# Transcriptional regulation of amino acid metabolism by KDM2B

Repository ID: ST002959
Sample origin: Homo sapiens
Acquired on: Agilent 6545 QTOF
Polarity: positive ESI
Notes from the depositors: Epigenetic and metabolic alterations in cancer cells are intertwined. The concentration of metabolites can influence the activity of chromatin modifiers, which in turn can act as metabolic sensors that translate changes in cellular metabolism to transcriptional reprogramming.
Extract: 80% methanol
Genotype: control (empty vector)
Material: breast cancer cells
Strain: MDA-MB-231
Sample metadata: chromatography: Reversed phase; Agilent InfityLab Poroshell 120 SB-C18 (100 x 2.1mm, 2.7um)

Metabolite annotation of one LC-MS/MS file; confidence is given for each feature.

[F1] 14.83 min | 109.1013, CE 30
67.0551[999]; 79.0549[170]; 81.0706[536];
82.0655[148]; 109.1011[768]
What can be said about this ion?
Ion formula C8H13+; adduct and structure open. May be an in-source fragment.
Peaks:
m/z 109.1011 C8H13+ (precursor)
m/z 81.0706 C6H9+ (loss of C2H4)
m/z 79.0549 C6H7+ (loss of C2H6)
m/z 67.0551 C5H7+ (loss of C3H6)

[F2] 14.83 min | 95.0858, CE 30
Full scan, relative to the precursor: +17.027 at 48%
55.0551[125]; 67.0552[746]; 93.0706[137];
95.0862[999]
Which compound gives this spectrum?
Ion formula C7H11+; adduct and structure open.
Peaks:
m/z 95.0862 C7H11+ (precursor)
m/z 67.0552 C5H7+ (loss of C2H4)
m/z 55.0551 C4H7+ (loss of C3H4)

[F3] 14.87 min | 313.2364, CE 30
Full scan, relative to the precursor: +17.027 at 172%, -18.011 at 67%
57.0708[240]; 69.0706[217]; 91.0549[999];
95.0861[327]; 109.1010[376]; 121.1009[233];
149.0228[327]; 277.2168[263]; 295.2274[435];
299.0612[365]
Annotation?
Ion formula C18H33O4+; adduct and structure open.
Peaks:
m/z 295.2274 C18H31O3+ (loss of H2O)
m/z 277.2168 C18H29O2+ (loss of 2 H2O)
m/z 121.1009 C9H13+
m/z 109.1010 C8H13+
m/z 95.0861 C7H11+
m/z 91.0549 C7H7+
m/z 69.0706 C5H9+
m/z 57.0708 C4H9+

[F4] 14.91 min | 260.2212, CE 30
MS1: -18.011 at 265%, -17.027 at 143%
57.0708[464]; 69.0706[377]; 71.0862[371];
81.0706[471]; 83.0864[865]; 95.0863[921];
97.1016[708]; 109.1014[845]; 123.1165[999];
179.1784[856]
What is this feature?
Likely formula C14H26O3 ([M+NH4]+, ion C14H30NO3+).
Peaks:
m/z 123.1165 C9H15+
m/z 109.1014 C8H13+
m/z 97.1016 C7H13+
m/z 95.0863 C7H11+
m/z 83.0864 C6H11+
m/z 81.0706 C6H9+
m/z 71.0862 C5H11+
m/z 69.0706 C5H9+
m/z 57.0708 C4H9+

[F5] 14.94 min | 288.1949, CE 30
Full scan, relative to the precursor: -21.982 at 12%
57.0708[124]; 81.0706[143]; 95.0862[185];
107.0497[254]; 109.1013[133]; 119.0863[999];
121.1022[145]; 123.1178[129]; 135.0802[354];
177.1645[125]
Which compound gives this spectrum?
Likely formula C18H22O2 ([M+NH4]+, ion C18H26NO2+).
Possible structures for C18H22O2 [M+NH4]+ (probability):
Dicumyl peroxide, CC(C)(OOC(C)(C)c1ccccc1)c1ccccc1 (16%)
not listed (84%)
Peaks:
m/z 177.1645 C13H21+
m/z 135.0802 C9H11O+
m/z 123.1178 C9H15+
m/z 121.1022 C9H13+
m/z 119.0863 C9H11+
m/z 109.1013 C8H13+
m/z 107.0497 C7H7O+
m/z 95.0862 C7H11+
m/z 81.0706 C6H9+
m/z 57.0708 C4H9+

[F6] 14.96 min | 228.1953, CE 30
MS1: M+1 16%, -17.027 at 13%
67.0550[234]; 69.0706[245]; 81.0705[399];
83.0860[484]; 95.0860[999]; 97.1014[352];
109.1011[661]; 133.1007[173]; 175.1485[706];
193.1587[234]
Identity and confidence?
Ion formula C13H26NO2+; adduct and structure open. Class: Fatty Acyls.
Peaks:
m/z 193.1587 C13H21O+ (loss of H2O + NH3)
m/z 175.1485 C13H19+ (loss of 2 H2O + NH3)
m/z 133.1007 C10H13+ (loss of C3H13NO2)
m/z 109.1011 C8H13+
m/z 97.1014 C7H13+
m/z 95.0860 C7H11+
m/z 83.0860 C6H11+
m/z 81.0705 C6H9+
m/z 69.0706 C5H9+
m/z 67.0550 C5H7+

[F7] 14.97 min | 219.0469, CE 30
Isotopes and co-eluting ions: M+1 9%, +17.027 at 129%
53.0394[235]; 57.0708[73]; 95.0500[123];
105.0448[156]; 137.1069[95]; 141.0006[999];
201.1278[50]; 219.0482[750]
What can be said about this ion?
C12H10O2S, seen as [M+H]+; assigned to Diphenylsulfone, O=S(=O)(c1ccccc1)c1ccccc1.
Possible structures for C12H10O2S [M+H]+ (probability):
Diphenylsulfone, O=S(=O)(c1ccccc1)c1ccccc1 (92%)
not listed (8%)
Peaks:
m/z 219.0482 C12H11O2S+ (precursor)
m/z 141.0006 C6H5O2S+ (loss of C6H6)
m/z 95.0500 C6H7O+
m/z 53.0394 C4H5+

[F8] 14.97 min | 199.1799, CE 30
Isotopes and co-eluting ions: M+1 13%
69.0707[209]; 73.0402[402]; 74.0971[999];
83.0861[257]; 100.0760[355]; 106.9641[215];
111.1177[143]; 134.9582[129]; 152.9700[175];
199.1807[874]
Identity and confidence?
Likely formula C11H22N2O ([M+H]+, ion C11H23N2O+).
Possible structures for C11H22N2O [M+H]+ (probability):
3-cyclohexyl-1,1-diethylurea, CCN(CC)C(=O)NC1CCCCC1 (10%)
not listed (90%)
Peaks:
m/z 199.1807 C11H23N2O+ (precursor)
m/z 111.1177 C8H15+ (loss of C3H8N2O)
m/z 100.0760 C5H10NO+ (loss of C6H13N)
m/z 83.0861 C6H11+
m/z 74.0971 C4H12N+
m/z 73.0402 C2H5N2O+
m/z 69.0707 C5H9+

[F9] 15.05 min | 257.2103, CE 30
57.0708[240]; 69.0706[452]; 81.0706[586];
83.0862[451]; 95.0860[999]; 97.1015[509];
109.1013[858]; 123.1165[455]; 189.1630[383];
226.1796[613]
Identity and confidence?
Likely formula C15H28O3 ([M+H]+, ion C15H29O3+).
Peaks:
m/z 123.1165 C9H15+
m/z 109.1013 C8H13+
m/z 97.1015 C7H13+
m/z 95.0860 C7H11+
m/z 83.0862 C6H11+
m/z 81.0706 C6H9+
m/z 69.0706 C5H9+
m/z 57.0708 C4H9+

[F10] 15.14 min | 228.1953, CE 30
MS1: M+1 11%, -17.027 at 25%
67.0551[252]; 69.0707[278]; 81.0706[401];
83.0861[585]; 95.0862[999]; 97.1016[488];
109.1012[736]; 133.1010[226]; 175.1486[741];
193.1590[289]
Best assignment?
Ion formula C13H26NO2+; adduct and structure open. Class: Fatty Acyls.
Peaks:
m/z 193.1590 C13H21O+ (loss of H2O + NH3)
m/z 175.1486 C13H19+ (loss of 2 H2O + NH3)
m/z 133.1010 C10H13+ (loss of C3H13NO2)
m/z 109.1012 C8H13+
m/z 97.1016 C7H13+
m/z 95.0862 C7H11+
m/z 83.0861 C6H11+
m/z 81.0706 C6H9+
m/z 69.0707 C5H9+
m/z 67.0551 C5H7+

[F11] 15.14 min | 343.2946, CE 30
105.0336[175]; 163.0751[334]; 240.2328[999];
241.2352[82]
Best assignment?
Ion formula C19H39N2O3+; adduct and structure open. Class: Carboxylic acids and derivatives.
Peaks:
m/z 240.2328 C15H30NO+
m/z 163.0751 C10H11O2+
m/z 105.0336 C7H5O+

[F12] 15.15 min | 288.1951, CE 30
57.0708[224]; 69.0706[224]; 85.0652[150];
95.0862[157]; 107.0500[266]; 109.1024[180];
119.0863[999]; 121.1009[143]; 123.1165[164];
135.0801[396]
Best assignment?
Likely formula C18H22O2 ([M+NH4]+, ion C18H26NO2+).
Possible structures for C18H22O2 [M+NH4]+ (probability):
Dicumyl peroxide, CC(C)(OOC(C)(C)c1ccccc1)c1ccccc1 (16%)
not listed (84%)
Peaks:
m/z 135.0801 C9H11O+
m/z 123.1165 C9H15+
m/z 121.1009 C9H13+
m/z 119.0863 C9H11+
m/z 109.1024 C8H13+
m/z 107.0500 C7H7O+
m/z 95.0862 C7H11+
m/z 85.0652 C5H9O+
m/z 69.0706 C5H9+
m/z 57.0708 C4H9+

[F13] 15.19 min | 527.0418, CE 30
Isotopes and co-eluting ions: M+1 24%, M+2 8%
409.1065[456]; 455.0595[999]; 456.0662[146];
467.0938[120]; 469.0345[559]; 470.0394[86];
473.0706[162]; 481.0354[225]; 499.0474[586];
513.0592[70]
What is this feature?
Not annotated.

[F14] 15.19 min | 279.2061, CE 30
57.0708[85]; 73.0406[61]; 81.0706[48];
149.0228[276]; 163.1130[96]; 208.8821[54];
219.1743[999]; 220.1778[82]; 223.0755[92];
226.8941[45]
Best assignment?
Likely formula C16H26N2O2 ([M+H]+, ion C16H27N2O2+). Class: Benzene and substituted derivatives.
Possible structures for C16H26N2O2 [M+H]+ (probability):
(3,5-ditert-butyl-4-hydroxyphenyl)methylurea, CC(C)(C)c1cc(CNC(N)=O)cc(C(C)(C)C)c1O (26%)
CN(Cc1cc(C(C)(C)C)c(O)c(C(C)(C)C)c1)N=O (in silico) (12%)
not listed (62%)
Peaks:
m/z 219.1743 C15H23O+ (loss of CH4N2O)
m/z 163.1130 C11H15O+
m/z 81.0706 C6H9+
m/z 73.0406 C2H5N2O+
m/z 57.0708 C4H9+

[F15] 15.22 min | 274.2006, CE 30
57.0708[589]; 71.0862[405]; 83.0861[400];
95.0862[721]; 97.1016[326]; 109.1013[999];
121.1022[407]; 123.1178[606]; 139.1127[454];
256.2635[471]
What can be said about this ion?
Ion formula C14H28NO4+; adduct and structure open.
Peaks:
m/z 139.1127 C9H15O+
m/z 123.1178 C9H15+
m/z 121.1022 C9H13+
m/z 109.1013 C8H13+
m/z 97.1016 C7H13+
m/z 95.0862 C7H11+
m/z 83.0861 C6H11+
m/z 71.0862 C5H11+
m/z 57.0708 C4H9+

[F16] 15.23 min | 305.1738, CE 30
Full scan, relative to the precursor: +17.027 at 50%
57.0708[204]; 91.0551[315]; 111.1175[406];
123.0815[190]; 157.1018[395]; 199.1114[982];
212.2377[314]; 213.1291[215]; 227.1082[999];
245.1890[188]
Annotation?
Likely formula C18H24O4 ([M+H]+, ion C18H25O4+).
Peaks:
m/z 227.1082 C15H15O2+ (loss of C3H10O2)
m/z 213.1291 C15H17O+ (loss of C3H8O3)
m/z 157.1018 C12H13+
m/z 123.0815 C8H11O+
m/z 111.1175 C8H15+
m/z 91.0551 C7H7+
m/z 57.0708 C4H9+

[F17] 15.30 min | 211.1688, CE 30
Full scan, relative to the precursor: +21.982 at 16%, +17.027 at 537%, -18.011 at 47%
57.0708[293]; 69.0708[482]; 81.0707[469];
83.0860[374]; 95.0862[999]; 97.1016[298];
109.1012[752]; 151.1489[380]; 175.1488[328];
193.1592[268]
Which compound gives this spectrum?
Ion formula C13H23O2+; adduct and structure open.
Peaks:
m/z 193.1592 C13H21O+ (loss of H2O)
m/z 175.1488 C13H19+ (loss of 2 H2O)
m/z 151.1489 C11H19+ (loss of C2H4O2)
m/z 109.1012 C8H13+
m/z 97.1016 C7H13+
m/z 95.0862 C7H11+
m/z 83.0860 C6H11+
m/z 81.0707 C6H9+
m/z 69.0708 C5H9+
m/z 57.0708 C4H9+

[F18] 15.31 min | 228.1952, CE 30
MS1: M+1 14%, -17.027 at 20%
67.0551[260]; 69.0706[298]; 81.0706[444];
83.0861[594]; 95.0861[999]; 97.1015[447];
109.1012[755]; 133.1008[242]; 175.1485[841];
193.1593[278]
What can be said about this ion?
Ion formula C13H26NO2+; adduct and structure open. Class: Fatty Acyls.
Peaks:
m/z 193.1593 C13H21O+ (loss of H2O + NH3)
m/z 175.1485 C13H19+ (loss of 2 H2O + NH3)
m/z 133.1008 C10H13+ (loss of C3H13NO2)
m/z 109.1012 C8H13+
m/z 97.1015 C7H13+
m/z 95.0861 C7H11+
m/z 83.0861 C6H11+
m/z 81.0706 C6H9+
m/z 69.0706 C5H9+
m/z 67.0551 C5H7+

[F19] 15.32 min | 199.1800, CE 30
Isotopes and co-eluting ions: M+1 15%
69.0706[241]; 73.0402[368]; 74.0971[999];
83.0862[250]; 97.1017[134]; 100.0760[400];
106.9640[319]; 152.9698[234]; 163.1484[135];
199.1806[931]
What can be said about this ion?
Likely formula C11H22N2O ([M+H]+, ion C11H23N2O+).
Possible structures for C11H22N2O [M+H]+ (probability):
3-cyclohexyl-1,1-diethylurea, CCN(CC)C(=O)NC1CCCCC1 (10%)
not listed (90%)
Peaks:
m/z 199.1806 C11H23N2O+ (precursor)
m/z 100.0760 C5H10NO+ (loss of C6H13N)
m/z 97.1017 C7H13+
m/z 83.0862 C6H11+
m/z 74.0971 C4H12N+
m/z 73.0402 C2H5N2O+
m/z 69.0706 C5H9+

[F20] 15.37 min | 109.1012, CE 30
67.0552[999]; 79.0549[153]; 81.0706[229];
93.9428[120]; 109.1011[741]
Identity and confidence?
Ion formula C8H13+; adduct and structure open.
Peaks:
m/z 109.1011 C8H13+ (precursor)
m/z 81.0706 C6H9+ (loss of C2H4)
m/z 79.0549 C6H7+ (loss of C2H6)
m/z 67.0552 C5H7+ (loss of C3H6)

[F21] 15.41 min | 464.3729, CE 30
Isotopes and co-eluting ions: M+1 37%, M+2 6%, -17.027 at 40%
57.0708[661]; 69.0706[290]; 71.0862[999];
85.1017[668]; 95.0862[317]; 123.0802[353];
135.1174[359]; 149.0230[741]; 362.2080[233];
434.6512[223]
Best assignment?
Ion formula C28H50NO4+; adduct and structure open.
Peaks:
m/z 149.0230 C8H5O3+
m/z 135.1174 C10H15+
m/z 123.0802 C8H11O+
m/z 95.0862 C7H11+
m/z 85.1017 C6H13+
m/z 71.0862 C5H11+
m/z 69.0706 C5H9+
m/z 57.0708 C4H9+

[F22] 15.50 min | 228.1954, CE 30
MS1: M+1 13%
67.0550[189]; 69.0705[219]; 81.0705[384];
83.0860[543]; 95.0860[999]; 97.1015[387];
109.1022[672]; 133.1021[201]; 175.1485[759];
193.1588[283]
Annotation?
Ion formula C13H26NO2+; adduct and structure open. Class: Fatty Acyls.
Peaks:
m/z 193.1588 C13H21O+ (loss of H2O + NH3)
m/z 175.1485 C13H19+ (loss of 2 H2O + NH3)
m/z 133.1021 C10H13+ (loss of C3H13NO2)
m/z 109.1022 C8H13+
m/z 97.1015 C7H13+
m/z 95.0860 C7H11+
m/z 83.0860 C6H11+
m/z 81.0705 C6H9+
m/z 69.0705 C5H9+
m/z 67.0550 C5H7+

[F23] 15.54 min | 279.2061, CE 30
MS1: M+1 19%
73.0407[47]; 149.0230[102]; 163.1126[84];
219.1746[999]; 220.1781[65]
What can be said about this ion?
Likely formula C16H26N2O2 ([M+H]+, ion C16H27N2O2+). Class: Benzene and substituted derivatives.
Possible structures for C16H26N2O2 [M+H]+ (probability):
(3,5-ditert-butyl-4-hydroxyphenyl)methylurea, CC(C)(C)c1cc(CNC(N)=O)cc(C(C)(C)C)c1O (30%)
CN(Cc1cc(C(C)(C)C)c(O)c(C(C)(C)C)c1)N=O (in silico) (9%)
not listed (61%)
Peaks:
m/z 219.1746 C15H23O+ (loss of CH4N2O)
m/z 163.1126 C11H15O+
m/z 73.0407 C2H5N2O+

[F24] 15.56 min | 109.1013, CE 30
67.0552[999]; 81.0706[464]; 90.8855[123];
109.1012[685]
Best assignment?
Ion formula C8H13+; adduct and structure open.
Peaks:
m/z 109.1012 C8H13+ (precursor)
m/z 81.0706 C6H9+ (loss of C2H4)
m/z 67.0552 C5H7+ (loss of C3H6)

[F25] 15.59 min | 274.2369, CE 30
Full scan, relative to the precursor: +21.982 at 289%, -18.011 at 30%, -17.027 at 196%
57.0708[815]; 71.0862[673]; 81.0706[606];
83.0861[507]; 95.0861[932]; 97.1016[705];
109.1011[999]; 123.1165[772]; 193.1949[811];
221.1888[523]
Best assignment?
Ion formula C15H32NO3+; adduct and structure open.
Peaks:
m/z 193.1949 C14H25+ (loss of CH7NO3)
m/z 123.1165 C9H15+
m/z 109.1011 C8H13+
m/z 97.1016 C7H13+
m/z 95.0861 C7H11+
m/z 83.0861 C6H11+
m/z 81.0706 C6H9+
m/z 71.0862 C5H11+
m/z 57.0708 C4H9+

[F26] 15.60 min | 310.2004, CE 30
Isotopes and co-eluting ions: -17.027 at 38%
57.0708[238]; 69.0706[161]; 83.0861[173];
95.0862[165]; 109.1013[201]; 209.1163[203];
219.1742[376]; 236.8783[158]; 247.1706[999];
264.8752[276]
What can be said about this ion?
Likely formula C17H24O4 ([M+NH4]+, ion C17H28NO4+).
Peaks:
m/z 247.1706 C16H23O2+ (loss of CH5NO2)
m/z 219.1742 C15H23O+ (loss of C2H5NO3)
m/z 109.1013 C8H13+
m/z 95.0862 C7H11+
m/z 83.0861 C6H11+
m/z 69.0706 C5H9+
m/z 57.0708 C4H9+

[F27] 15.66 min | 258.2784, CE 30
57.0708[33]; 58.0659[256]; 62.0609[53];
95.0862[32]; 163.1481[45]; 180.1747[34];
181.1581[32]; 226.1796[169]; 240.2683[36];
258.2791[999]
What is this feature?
Ion formula C16H36NO+; adduct and structure open.
Peaks:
m/z 258.2791 C16H36NO+ (precursor)
m/z 95.0862 C7H11+
m/z 62.0609 C2H8NO+
m/z 58.0659 C3H8N+
m/z 57.0708 C4H9+

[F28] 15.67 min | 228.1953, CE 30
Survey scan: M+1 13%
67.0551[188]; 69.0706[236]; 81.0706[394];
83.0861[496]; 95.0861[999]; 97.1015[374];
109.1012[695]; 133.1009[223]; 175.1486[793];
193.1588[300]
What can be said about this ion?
Ion formula C13H26NO2+; adduct and structure open. Class: Fatty Acyls.
Peaks:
m/z 193.1588 C13H21O+ (loss of H2O + NH3)
m/z 175.1486 C13H19+ (loss of 2 H2O + NH3)
m/z 133.1009 C10H13+ (loss of C3H13NO2)
m/z 109.1012 C8H13+
m/z 97.1015 C7H13+
m/z 95.0861 C7H11+
m/z 83.0861 C6H11+
m/z 81.0706 C6H9+
m/z 69.0706 C5H9+
m/z 67.0551 C5H7+

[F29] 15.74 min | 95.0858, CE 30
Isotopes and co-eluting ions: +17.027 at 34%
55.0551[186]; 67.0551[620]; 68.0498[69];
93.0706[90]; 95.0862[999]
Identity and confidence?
Ion formula C7H11+; adduct and structure open.
Peaks:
m/z 95.0862 C7H11+ (precursor)
m/z 67.0551 C5H7+ (loss of C2H4)
m/z 55.0551 C4H7+ (loss of C3H4)

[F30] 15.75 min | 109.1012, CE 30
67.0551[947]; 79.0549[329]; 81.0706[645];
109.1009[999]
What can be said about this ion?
Ion formula C8H13+; adduct and structure open.
Peaks:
m/z 109.1009 C8H13+ (precursor)
m/z 81.0706 C6H9+ (loss of C2H4)
m/z 79.0549 C6H7+ (loss of C2H6)
m/z 67.0551 C5H7+ (loss of C3H6)

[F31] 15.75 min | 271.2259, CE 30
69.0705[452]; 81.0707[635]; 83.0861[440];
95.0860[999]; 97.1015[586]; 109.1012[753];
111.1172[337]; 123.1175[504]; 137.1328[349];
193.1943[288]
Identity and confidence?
Ion formula C16H31O3+; adduct and structure open.
Peaks:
m/z 137.1328 C10H17+
m/z 123.1175 C9H15+
m/z 111.1172 C8H15+
m/z 109.1012 C8H13+
m/z 97.1015 C7H13+
m/z 95.0860 C7H11+
m/z 83.0861 C6H11+
m/z 81.0707 C6H9+
m/z 69.0705 C5H9+

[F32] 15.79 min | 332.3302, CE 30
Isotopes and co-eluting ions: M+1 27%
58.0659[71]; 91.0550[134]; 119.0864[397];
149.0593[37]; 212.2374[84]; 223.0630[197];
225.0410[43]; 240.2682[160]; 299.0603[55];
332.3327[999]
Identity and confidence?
Ion formula C23H42N+; adduct and structure open.
Peaks:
m/z 332.3327 C23H42N+ (precursor)
m/z 212.2374 C14H30N+
m/z 119.0864 C9H11+
m/z 91.0550 C7H7+
m/z 58.0659 C3H8N+

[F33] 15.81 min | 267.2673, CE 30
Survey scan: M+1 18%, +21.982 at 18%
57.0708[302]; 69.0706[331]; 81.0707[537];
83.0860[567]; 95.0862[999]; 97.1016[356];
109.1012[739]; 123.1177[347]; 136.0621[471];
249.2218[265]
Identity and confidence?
Likely formula C18H34O ([M+H]+, ion C18H35O+).
Peaks:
m/z 123.1177 C9H15+
m/z 109.1012 C8H13+
m/z 97.1016 C7H13+
m/z 95.0862 C7H11+
m/z 83.0860 C6H11+
m/z 81.0707 C6H9+
m/z 69.0706 C5H9+
m/z 57.0708 C4H9+

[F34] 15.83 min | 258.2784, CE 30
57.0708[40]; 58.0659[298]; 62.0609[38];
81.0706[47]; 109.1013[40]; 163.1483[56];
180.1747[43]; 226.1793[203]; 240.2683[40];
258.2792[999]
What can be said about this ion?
Ion formula C16H36NO+; adduct and structure open.
Peaks:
m/z 258.2792 C16H36NO+ (precursor)
m/z 109.1013 C8H13+
m/z 81.0706 C6H9+
m/z 62.0609 C2H8NO+
m/z 58.0659 C3H8N+
m/z 57.0708 C4H9+

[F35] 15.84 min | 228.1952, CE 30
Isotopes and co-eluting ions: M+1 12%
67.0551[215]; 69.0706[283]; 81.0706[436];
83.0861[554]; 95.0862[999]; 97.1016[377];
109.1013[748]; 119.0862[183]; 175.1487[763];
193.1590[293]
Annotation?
Ion formula C13H26NO2+; adduct and structure open.
Peaks:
m/z 193.1590 C13H21O+ (loss of H2O + NH3)
m/z 175.1487 C13H19+ (loss of 2 H2O + NH3)
m/z 119.0862 C9H11+
m/z 109.1013 C8H13+
m/z 97.1016 C7H13+
m/z 95.0862 C7H11+
m/z 83.0861 C6H11+
m/z 81.0706 C6H9+
m/z 69.0706 C5H9+
m/z 67.0551 C5H7+

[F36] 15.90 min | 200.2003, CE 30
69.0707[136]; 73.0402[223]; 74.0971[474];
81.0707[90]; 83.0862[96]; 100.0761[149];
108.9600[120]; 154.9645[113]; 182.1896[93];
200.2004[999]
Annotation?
Ion formula C12H26NO+; adduct and structure open.
Peaks:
m/z 200.2004 C12H26NO+ (precursor)
m/z 100.0761 C5H10NO+
m/z 83.0862 C6H11+
m/z 81.0707 C6H9+
m/z 74.0971 C4H12N+
m/z 69.0707 C5H9+

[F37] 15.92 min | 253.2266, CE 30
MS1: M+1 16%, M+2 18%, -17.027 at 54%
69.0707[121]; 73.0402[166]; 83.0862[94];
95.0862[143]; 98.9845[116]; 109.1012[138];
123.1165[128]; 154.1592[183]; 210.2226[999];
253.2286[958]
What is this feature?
Ion formula C15H29N2O+; adduct and structure open. This ion alone may not settle the call.
Peaks:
m/z 253.2286 C15H29N2O+ (precursor)
m/z 210.2226 C14H28N+ (loss of HNCO)
m/z 154.1592 C10H20N+ (loss of C5H9NO)
m/z 123.1165 C9H15+
m/z 109.1012 C8H13+
m/z 95.0862 C7H11+
m/z 83.0862 C6H11+
m/z 73.0402 C2H5N2O+
m/z 69.0707 C5H9+

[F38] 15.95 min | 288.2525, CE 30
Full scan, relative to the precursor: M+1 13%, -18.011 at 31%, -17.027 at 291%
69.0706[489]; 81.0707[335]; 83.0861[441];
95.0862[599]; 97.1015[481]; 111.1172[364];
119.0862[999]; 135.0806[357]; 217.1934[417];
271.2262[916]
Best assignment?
Likely formula C16H30O3 ([M+NH4]+, ion C16H34NO3+).
Peaks:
m/z 135.0806 C9H11O+
m/z 119.0862 C9H11+
m/z 111.1172 C8H15+
m/z 97.1015 C7H13+
m/z 95.0862 C7H11+
m/z 83.0861 C6H11+
m/z 81.0707 C6H9+
m/z 69.0706 C5H9+
